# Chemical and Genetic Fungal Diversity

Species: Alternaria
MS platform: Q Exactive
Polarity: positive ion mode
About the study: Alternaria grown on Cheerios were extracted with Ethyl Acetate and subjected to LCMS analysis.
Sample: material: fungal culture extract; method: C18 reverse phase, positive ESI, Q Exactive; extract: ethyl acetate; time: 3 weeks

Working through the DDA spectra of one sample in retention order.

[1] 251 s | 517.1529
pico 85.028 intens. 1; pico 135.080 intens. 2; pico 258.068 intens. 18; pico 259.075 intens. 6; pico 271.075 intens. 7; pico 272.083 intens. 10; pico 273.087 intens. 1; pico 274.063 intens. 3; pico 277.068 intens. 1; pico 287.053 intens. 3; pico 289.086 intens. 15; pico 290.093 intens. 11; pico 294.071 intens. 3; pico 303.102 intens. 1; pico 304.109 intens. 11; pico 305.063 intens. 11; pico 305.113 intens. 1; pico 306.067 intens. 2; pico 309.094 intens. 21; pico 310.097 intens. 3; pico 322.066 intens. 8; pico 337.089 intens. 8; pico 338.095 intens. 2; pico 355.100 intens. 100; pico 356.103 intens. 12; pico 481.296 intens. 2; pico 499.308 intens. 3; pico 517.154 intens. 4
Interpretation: No annotation.

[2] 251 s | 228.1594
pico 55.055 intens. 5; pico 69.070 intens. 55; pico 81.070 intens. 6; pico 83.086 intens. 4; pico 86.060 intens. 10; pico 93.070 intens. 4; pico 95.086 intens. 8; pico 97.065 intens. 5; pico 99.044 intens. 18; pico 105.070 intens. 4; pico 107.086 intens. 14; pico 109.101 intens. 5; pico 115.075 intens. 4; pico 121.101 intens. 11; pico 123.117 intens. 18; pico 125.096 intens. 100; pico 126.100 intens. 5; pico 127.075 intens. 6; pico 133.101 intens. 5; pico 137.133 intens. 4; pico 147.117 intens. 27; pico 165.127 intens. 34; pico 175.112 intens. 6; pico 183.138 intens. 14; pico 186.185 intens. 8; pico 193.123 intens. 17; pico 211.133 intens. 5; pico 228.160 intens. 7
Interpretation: Ion formula C12H22NO3+; adduct and structure open. Confidence 1.00.
Peak assignments: 55.055: C4H7+ | 69.070: C5H9+ | 81.070: C6H9+ | 95.086: C7H11+ | 97.065: C6H9O+ | 99.044: C5H7O2+ | 105.070: C8H9+ | 107.086: C8H11+ | 109.101: C8H13+ | 125.096: C8H13O+ | 127.075: C7H11O2+ | 133.101: C10H13+ | 147.117: C11H15+ | 165.127: C11H17O+ | 175.112: C12H15O+ | 183.138: C11H19O2+ | 193.123: C12H17O2+ | 211.133: C12H19O3+ | 228.160: C12H22NO3+ (precursor)

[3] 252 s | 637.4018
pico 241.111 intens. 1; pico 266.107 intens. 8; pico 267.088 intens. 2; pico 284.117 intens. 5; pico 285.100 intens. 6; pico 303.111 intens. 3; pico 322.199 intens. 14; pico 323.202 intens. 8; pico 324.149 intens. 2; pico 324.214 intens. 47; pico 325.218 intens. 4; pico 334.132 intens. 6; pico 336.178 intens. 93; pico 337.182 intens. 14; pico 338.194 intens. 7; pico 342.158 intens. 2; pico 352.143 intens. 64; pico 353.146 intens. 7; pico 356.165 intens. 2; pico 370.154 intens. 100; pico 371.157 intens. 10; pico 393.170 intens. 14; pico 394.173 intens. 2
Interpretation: No confident match or formula.

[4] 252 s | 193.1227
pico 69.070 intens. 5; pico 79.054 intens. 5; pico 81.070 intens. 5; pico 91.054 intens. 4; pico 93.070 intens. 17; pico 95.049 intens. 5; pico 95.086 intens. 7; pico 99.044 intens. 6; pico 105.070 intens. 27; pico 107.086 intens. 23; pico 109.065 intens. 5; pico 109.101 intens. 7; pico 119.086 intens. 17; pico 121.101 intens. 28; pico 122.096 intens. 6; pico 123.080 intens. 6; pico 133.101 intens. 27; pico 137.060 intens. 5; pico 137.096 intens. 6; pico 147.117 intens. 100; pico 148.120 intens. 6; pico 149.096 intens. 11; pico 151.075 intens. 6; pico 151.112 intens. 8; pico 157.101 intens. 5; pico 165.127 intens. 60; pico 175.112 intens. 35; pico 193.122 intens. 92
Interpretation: Ion formula C12H17O2+; adduct and structure open. Confidence 1.00. Possibly an in-source product of 2.
Peak assignments: 69.070: C5H9+ | 79.054: C6H7+ | 81.070: C6H9+ | 91.054: C7H7+ | 93.070: C7H9+ | 95.049: C6H7O+ | 95.086: C7H11+ | 99.044: C5H7O2+ | 105.070: C8H9+ | 107.086: C8H11+ | 109.065: C7H9O+ | 109.101: C8H13+ | 119.086: C9H11+ | 123.080: C8H11O+ | 133.101: C10H13+ | 137.060: C8H9O2+ | 137.096: C9H13O+ | 147.117: C11H15+ | 149.096: C10H13O+ | 151.075: C9H11O2+ | 151.112: C10H15O+ | 157.101: C12H13+ | 165.127: C11H17O+ | 175.112: C12H15O+ | 193.122: C12H17O2+ (precursor)

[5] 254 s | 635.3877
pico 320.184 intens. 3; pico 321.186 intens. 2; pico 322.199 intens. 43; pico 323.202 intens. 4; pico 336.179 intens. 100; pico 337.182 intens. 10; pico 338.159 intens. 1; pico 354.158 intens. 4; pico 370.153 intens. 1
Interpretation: No confident match or formula.

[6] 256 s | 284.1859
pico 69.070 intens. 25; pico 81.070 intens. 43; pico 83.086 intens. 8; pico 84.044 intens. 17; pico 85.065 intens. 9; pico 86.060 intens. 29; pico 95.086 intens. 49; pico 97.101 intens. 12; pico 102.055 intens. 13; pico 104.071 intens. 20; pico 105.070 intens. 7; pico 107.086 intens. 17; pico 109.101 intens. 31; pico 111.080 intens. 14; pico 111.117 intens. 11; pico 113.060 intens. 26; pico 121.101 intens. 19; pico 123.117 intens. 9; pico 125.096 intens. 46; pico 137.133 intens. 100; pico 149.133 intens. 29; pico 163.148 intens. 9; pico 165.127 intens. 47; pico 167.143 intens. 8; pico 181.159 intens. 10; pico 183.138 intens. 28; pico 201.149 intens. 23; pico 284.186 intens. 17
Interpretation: Ion formula C15H26NO4+; adduct and structure open. Confidence 0.98.
Peak assignments: 69.070: C5H9+ | 81.070: C6H9+ | 83.086: C6H11+ | 84.044: C4H6NO+ | 85.065: C5H9O+ | 86.060: C4H8NO+ | 95.086: C7H11+ | 97.101: C7H13+ | 102.055: C4H8NO2+ | 104.071: C4H10NO2+ | 105.070: C8H9+ | 107.086: C8H11+ | 109.101: C8H13+ | 111.080: C7H11O+ | 111.117: C8H15+ | 113.060: C6H9O2+ | 125.096: C8H13O+ | 137.133: C10H17+ | 149.133: C11H17+ | 163.148: C12H19+ | 165.127: C11H17O+ | 167.143: C11H19O+ | 181.159: C12H21O+ | 183.138: C11H19O2+ | 201.149: C11H21O3+ | 284.186: C15H26NO4+ (precursor)

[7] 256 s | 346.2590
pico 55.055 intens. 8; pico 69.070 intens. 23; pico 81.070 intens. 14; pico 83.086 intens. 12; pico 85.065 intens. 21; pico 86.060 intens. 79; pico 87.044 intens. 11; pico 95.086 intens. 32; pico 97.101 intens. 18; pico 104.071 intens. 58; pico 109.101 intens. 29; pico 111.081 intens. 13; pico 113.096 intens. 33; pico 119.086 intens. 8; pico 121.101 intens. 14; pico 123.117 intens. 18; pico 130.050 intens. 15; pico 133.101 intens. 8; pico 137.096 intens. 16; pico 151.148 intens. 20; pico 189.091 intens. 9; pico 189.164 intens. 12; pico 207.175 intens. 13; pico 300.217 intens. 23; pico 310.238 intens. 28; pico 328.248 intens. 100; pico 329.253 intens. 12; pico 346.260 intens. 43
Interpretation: Ion C18H36NO5+, likely [M+H]+ of C18H35NO5; structure open. Confidence 0.95.
Peak assignments: 55.055: C4H7+ | 69.070: C5H9+ | 81.070: C6H9+ | 83.086: C6H11+ | 85.065: C5H9O+ | 86.060: C4H8NO+ | 87.044: C4H7O2+ | 95.086: C7H11+ | 97.101: C7H13+ | 104.071: C4H10NO2+ | 109.101: C8H13+ | 111.081: C7H11O+ | 113.096: C7H13O+ | 119.086: C9H11+ | 130.050: C5H8NO3+ | 133.101: C10H13+ | 137.096: C9H13O+ | 151.148: C11H19+ | 189.091: C12H13O2+ | 189.164: C14H21+ | 300.217: C16H30NO4+ | 310.238: C18H32NO3+ | 328.248: C18H34NO4+ | 346.260: C18H36NO5+ (precursor)

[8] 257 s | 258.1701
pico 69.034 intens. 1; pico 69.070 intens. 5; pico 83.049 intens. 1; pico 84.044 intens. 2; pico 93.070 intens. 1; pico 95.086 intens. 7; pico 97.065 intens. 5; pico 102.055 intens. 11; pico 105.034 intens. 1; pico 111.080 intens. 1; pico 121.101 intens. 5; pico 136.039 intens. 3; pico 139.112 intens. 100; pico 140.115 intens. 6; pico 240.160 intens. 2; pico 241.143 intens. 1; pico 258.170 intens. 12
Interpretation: Ion formula C13H24NO4+; adduct and structure open. Confidence 0.99.
Peak assignments: 69.070: C5H9+ | 95.086: C7H11+ | 97.065: C6H9O+ | 102.055: C4H8NO2+ | 139.112: C9H15O+ | 258.170: C13H24NO4+ (precursor)

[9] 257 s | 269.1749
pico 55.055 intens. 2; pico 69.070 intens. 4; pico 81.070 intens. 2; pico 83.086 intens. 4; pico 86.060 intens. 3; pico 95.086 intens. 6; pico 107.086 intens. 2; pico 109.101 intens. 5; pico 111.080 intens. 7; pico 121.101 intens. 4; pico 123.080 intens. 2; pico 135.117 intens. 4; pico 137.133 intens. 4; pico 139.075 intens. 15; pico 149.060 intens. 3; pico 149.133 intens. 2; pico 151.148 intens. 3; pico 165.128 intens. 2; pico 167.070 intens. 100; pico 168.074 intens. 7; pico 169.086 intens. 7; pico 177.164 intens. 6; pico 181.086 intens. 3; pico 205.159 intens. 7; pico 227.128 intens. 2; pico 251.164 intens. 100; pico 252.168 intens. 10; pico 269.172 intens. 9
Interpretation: Ion C15H25O4+, likely [M+H]+ of C15H24O4; structure open. Confidence 0.99.
Peak assignments: 83.086: C6H11+ | 95.086: C7H11+ | 109.101: C8H13+ | 111.080: C7H11O+ | 137.133: C10H17+ | 139.075: C8H11O2+ | 167.070: C9H11O3+ | 169.086: C9H13O3+ | 177.164: C13H21+ | 205.159: C14H21O+ | 251.164: C15H23O3+ | 269.172: C15H25O4+ (precursor)

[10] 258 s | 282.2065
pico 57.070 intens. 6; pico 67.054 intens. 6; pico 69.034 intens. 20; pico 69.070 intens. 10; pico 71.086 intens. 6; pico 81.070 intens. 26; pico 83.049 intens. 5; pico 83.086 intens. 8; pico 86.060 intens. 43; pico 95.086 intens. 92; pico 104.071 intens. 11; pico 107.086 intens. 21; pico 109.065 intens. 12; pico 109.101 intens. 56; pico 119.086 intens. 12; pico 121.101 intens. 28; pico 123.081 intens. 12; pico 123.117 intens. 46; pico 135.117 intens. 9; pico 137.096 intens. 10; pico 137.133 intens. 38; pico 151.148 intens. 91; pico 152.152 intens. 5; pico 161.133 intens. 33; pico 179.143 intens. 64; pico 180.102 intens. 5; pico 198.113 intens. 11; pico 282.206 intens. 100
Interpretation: Ion formula C16H28NO3+; adduct and structure open. Confidence 0.99.
Peak assignments: 57.070: C4H9+ | 67.054: C5H7+ | 69.034: C4H5O+ | 69.070: C5H9+ | 71.086: C5H11+ | 81.070: C6H9+ | 83.049: C5H7O+ | 83.086: C6H11+ | 86.060: C4H8NO+ | 95.086: C7H11+ | 104.071: C4H10NO2+ | 107.086: C8H11+ | 109.065: C7H9O+ | 109.101: C8H13+ | 119.086: C9H11+ | 123.081: C8H11O+ | 135.117: C10H15+ | 137.096: C9H13O+ | 137.133: C10H17+ | 151.148: C11H19+ | 161.133: C12H17+ | 179.143: C12H19O+ | 180.102: C10H14NO2+ | 198.113: C10H16NO3+ | 282.206: C16H28NO3+ (precursor)

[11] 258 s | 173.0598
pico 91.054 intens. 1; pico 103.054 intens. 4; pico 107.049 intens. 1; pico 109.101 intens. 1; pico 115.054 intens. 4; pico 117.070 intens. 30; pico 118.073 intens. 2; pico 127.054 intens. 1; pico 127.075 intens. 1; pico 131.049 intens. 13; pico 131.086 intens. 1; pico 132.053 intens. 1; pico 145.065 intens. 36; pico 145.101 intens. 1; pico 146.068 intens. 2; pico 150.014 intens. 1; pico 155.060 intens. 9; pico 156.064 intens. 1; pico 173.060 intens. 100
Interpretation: Ion formula C11H9O2+; adduct and structure open. Confidence 1.00.
Peak assignments: 103.054: C8H7+ | 115.054: C9H7+ | 117.070: C9H9+ | 131.049: C9H7O+ | 145.065: C10H9O+ | 173.060: C11H9O2+ (precursor)

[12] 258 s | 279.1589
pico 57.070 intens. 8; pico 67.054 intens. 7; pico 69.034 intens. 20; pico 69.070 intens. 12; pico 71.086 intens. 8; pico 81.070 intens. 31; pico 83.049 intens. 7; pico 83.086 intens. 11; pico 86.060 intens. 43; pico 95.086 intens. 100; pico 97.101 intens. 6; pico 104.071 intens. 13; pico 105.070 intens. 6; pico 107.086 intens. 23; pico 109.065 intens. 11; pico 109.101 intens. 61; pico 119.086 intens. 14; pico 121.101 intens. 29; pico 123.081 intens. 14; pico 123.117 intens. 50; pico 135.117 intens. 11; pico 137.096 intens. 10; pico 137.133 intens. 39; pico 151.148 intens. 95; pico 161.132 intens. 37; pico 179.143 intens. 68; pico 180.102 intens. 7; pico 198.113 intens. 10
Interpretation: Ion formula C16H23O4+; adduct and structure open. Confidence 0.95.
Peak assignments: 57.070: C4H9+ | 67.054: C5H7+ | 69.034: C4H5O+ | 69.070: C5H9+ | 71.086: C5H11+ | 81.070: C6H9+ | 83.049: C5H7O+ | 83.086: C6H11+ | 95.086: C7H11+ | 97.101: C7H13+ | 105.070: C8H9+ | 107.086: C8H11+ | 109.065: C7H9O+ | 109.101: C8H13+ | 119.086: C9H11+ | 123.081: C8H11O+ | 135.117: C10H15+ | 137.096: C9H13O+ | 137.133: C10H17+ | 151.148: C11H19+ | 161.132: C12H17+ | 179.143: C12H19O+

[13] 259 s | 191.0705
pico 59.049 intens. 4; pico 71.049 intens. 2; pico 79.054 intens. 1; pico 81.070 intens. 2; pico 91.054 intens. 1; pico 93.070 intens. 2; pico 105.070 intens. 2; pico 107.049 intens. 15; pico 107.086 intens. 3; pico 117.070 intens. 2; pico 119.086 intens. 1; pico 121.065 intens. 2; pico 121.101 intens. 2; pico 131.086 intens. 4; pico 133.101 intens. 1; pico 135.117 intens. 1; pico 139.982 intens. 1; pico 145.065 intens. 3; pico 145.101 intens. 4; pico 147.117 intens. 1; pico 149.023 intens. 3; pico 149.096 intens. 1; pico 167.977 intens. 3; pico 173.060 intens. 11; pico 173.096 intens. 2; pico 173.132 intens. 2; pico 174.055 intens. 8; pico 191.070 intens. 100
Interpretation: Ion formula C11H11O3+; adduct and structure open. Confidence 0.93.
Peak assignments: 59.049: C3H7O+ | 71.049: C4H7O+ | 79.054: C6H7+ | 91.054: C7H7+ | 93.070: C7H9+ | 105.070: C8H9+ | 107.049: C7H7O+ | 107.086: C8H11+ | 117.070: C9H9+ | 119.086: C9H11+ | 121.065: C8H9O+ | 145.065: C10H9O+ | 149.023: C8H5O3+ | 173.060: C11H9O2+ | 191.070: C11H11O3+ (precursor)

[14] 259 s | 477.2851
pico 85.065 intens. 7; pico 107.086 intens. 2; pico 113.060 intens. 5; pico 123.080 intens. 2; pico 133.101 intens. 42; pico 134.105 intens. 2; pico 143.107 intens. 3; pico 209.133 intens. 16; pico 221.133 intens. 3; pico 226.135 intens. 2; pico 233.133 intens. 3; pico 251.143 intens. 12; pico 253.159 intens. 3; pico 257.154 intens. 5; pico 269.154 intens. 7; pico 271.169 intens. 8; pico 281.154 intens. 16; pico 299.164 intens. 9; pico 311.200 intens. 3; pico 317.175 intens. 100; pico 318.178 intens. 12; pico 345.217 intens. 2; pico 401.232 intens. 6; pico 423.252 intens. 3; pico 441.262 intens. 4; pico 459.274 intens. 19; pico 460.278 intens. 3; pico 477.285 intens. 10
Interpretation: Ion formula C27H41O7+; adduct and structure open. Confidence 0.95.
Peak assignments: 85.065: C5H9O+ | 113.060: C6H9O2+ | 133.101: C10H13+ | 209.133: C16H17+ | 251.143: C18H19O+ | 257.154: C17H21O2+ | 269.154: C18H21O2+ | 271.169: C18H23O2+ | 299.164: C19H23O3+ | 317.175: C19H25O4+ | 401.232: C24H33O5+ | 459.274: C27H39O6+ | 477.285: C27H41O7+ (precursor)

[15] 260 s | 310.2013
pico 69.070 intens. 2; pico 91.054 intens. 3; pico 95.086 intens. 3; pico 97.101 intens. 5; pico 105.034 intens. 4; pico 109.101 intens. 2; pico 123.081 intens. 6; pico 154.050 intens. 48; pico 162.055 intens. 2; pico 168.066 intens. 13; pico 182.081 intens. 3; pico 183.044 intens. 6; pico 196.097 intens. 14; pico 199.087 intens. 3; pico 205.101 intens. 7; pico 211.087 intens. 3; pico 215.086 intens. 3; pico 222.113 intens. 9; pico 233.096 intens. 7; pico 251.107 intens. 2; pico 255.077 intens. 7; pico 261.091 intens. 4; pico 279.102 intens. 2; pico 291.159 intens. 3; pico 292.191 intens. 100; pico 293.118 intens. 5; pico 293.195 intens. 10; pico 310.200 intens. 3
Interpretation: Ion C17H28NO4+, likely [M+H]+ of C17H27NO4; structure open. Confidence 0.96.
Chance of each structure for C17H27NO4 [M+H]+: COn1ccc(O)c(C2C(C)CC(C)CC(C)(O)C2C)c1=O: 0.49 | CCC1C(c2c(O)ccn(O)c2=O)C(C)CC(C)CC1(C)O (in silico): 0.03 | none of these: 0.48
Peak assignments: 97.101: C7H13+ | 105.034: C7H5O+ | 123.081: C8H11O+ | 154.050: C7H8NO3+ | 168.066: C8H10NO3+ | 196.097: C10H14NO3+ | 222.113: C12H16NO3+ | 292.191: C17H26NO3+ | 310.200: C17H28NO4+ (precursor)

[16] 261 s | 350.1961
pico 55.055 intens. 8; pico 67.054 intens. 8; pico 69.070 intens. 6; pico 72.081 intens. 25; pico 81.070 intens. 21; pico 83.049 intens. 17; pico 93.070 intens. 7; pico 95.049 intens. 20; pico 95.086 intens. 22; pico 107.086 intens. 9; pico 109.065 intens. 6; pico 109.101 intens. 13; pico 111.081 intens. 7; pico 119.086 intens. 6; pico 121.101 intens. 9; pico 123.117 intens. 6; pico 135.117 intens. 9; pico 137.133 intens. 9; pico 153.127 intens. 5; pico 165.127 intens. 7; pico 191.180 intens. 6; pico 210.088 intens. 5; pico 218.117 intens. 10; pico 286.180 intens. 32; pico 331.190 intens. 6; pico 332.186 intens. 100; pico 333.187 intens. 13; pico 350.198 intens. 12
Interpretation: Ion C19H28NO5+, likely [M+H]+ of C19H27NO5; structure open. Confidence 0.84.
Peak assignments: 55.055: C4H7+ | 67.054: C5H7+ | 69.070: C5H9+ | 72.081: C4H10N+ | 81.070: C6H9+ | 83.049: C5H7O+ | 93.070: C7H9+ | 95.049: C6H7O+ | 95.086: C7H11+ | 107.086: C8H11+ | 109.065: C7H9O+ | 109.101: C8H13+ | 111.081: C7H11O+ | 119.086: C9H11+ | 135.117: C10H15+ | 137.133: C10H17+ | 153.127: C10H17O+ | 165.127: C11H17O+ | 191.180: C14H23+ | 218.117: C13H16NO2+ | 286.180: C18H24NO2+ | 332.186: C19H26NO4+ | 350.198: C19H28NO5+ (precursor)

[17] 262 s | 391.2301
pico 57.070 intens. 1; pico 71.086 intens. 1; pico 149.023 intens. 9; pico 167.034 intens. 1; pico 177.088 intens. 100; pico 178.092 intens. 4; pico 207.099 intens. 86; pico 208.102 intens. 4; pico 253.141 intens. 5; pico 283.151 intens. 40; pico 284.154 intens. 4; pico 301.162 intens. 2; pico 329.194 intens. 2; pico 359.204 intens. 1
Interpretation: C15H30N6O6, seen as [M+H]+. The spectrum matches Hexa(methoxymethyl)melamine, COCN(COC)c1nc(N(COC)COC)nc(N(COC)COC)n1 (MSI level 2).
Peak assignments: 177.088: C7H9N6+ | 207.099: C8H11N6O+ | 301.162: C11H21N6O4+ | 329.194: C13H25N6O4+

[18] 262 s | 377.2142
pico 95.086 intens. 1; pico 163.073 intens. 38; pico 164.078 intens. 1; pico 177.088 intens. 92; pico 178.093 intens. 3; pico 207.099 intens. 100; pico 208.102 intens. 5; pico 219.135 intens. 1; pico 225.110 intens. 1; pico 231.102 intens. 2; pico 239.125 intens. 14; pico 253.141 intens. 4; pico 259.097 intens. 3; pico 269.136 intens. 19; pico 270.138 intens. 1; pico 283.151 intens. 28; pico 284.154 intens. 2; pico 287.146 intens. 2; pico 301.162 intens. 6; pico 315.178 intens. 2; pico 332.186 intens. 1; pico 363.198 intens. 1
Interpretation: C14H28N6O6, [M+H]+, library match (level 2). SMILES COCN(CO)c1nc(N(COC)COC)nc(N(COC)COC)n1.
Peak assignments: 95.086: C7H11+ | 163.073: C6H7N6+ | 177.088: C7H9N6+ | 207.099: C8H11N6O+ | 283.151: C11H19N6O3+ | 287.146: C10H19N6O4+ | 301.162: C11H21N6O4+

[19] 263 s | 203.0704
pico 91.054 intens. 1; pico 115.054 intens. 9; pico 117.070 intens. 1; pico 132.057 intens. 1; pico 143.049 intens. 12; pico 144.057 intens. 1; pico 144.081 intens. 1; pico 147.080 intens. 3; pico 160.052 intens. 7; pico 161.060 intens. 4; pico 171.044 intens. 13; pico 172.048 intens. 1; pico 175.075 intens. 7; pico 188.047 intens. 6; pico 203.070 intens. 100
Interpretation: Ion formula C12H11O3+; adduct and structure open. Confidence 1.00.
Peak assignments: 91.054: C7H7+ | 115.054: C9H7+ | 117.070: C9H9+ | 143.049: C10H7O+ | 147.080: C10H11O+ | 160.052: C10H8O2+• | 161.060: C10H9O2+ | 171.044: C11H7O2+ | 175.075: C11H11O2+ | 188.047: C11H8O3+• | 203.070: C12H11O3+ (precursor)

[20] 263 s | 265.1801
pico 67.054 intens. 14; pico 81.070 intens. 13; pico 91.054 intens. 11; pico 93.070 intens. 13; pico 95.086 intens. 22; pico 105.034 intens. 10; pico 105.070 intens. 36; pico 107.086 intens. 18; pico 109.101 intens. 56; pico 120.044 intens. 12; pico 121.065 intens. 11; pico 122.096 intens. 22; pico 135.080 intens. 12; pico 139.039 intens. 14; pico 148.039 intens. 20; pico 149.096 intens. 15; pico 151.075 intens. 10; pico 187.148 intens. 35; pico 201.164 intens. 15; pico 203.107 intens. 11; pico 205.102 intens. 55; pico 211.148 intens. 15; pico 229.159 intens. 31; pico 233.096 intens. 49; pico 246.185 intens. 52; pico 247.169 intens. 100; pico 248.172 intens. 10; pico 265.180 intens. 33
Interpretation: Ion formula C16H25O3+; adduct and structure open. Confidence 0.99.
Peak assignments: 67.054: C5H7+ | 81.070: C6H9+ | 91.054: C7H7+ | 93.070: C7H9+ | 95.086: C7H11+ | 105.034: C7H5O+ | 105.070: C8H9+ | 107.086: C8H11+ | 109.101: C8H13+ | 121.065: C8H9O+ | 135.080: C9H11O+ | 139.039: C7H7O3+ | 149.096: C10H13O+ | 151.075: C9H11O2+ | 187.148: C14H19+ | 201.164: C15H21+ | 203.107: C13H15O2+ | 211.148: C16H19+ | 229.159: C16H21O+ | 247.169: C16H23O2+ | 265.180: C16H25O3+ (precursor)

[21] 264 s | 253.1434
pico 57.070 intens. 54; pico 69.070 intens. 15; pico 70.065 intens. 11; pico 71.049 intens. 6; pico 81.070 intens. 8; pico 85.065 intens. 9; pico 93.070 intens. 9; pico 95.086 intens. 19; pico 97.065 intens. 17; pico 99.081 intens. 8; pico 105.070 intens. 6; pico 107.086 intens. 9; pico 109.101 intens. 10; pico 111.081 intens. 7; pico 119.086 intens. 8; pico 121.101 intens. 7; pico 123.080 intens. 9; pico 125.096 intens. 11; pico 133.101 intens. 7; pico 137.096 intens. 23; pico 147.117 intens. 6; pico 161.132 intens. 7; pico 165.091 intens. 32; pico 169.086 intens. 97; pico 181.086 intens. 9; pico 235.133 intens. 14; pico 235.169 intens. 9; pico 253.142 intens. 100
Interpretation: Ion C14H21O4+; neutral C14H20O4, RDBE 5; structure open.
Peak assignments: 57.070: C4H9+ | 69.070: C5H9+ | 71.049: C4H7O+ | 81.070: C6H9+ | 85.065: C5H9O+ | 93.070: C7H9+ | 95.086: C7H11+ | 97.065: C6H9O+ | 99.081: C6H11O+ | 105.070: C8H9+ | 107.086: C8H11+ | 109.101: C8H13+ | 111.081: C7H11O+ | 119.086: C9H11+ | 123.080: C8H11O+ | 125.096: C8H13O+ | 133.101: C10H13+ | 137.096: C9H13O+ | 147.117: C11H15+ | 161.132: C12H17+ | 165.091: C10H13O2+ | 169.086: C9H13O3+ | 181.086: C10H13O3+ | 235.133: C14H19O3+ | 253.142: C14H21O4+ (precursor)

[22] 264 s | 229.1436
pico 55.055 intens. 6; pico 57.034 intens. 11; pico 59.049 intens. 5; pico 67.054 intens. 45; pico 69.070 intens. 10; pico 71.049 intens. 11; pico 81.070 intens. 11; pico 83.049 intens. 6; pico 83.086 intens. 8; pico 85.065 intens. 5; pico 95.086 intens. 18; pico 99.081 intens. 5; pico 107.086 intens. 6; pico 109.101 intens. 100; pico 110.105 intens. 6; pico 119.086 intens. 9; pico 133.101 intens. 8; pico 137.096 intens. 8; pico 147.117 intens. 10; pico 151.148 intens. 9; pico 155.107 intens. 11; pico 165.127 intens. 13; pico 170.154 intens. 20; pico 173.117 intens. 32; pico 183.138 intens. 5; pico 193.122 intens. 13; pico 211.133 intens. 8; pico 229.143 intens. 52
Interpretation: Ion formula C12H21O4+; adduct and structure open. Confidence 1.00.
Peak assignments: 55.055: C4H7+ | 57.034: C3H5O+ | 59.049: C3H7O+ | 67.054: C5H7+ | 69.070: C5H9+ | 71.049: C4H7O+ | 81.070: C6H9+ | 83.049: C5H7O+ | 83.086: C6H11+ | 85.065: C5H9O+ | 95.086: C7H11+ | 99.081: C6H11O+ | 107.086: C8H11+ | 109.101: C8H13+ | 119.086: C9H11+ | 133.101: C10H13+ | 137.096: C9H13O+ | 147.117: C11H15+ | 151.148: C11H19+ | 155.107: C9H15O2+ | 165.127: C11H17O+ | 173.117: C9H17O3+ | 183.138: C11H19O2+ | 193.122: C12H17O2+ | 211.133: C12H19O3+ | 229.143: C12H21O4+ (precursor)
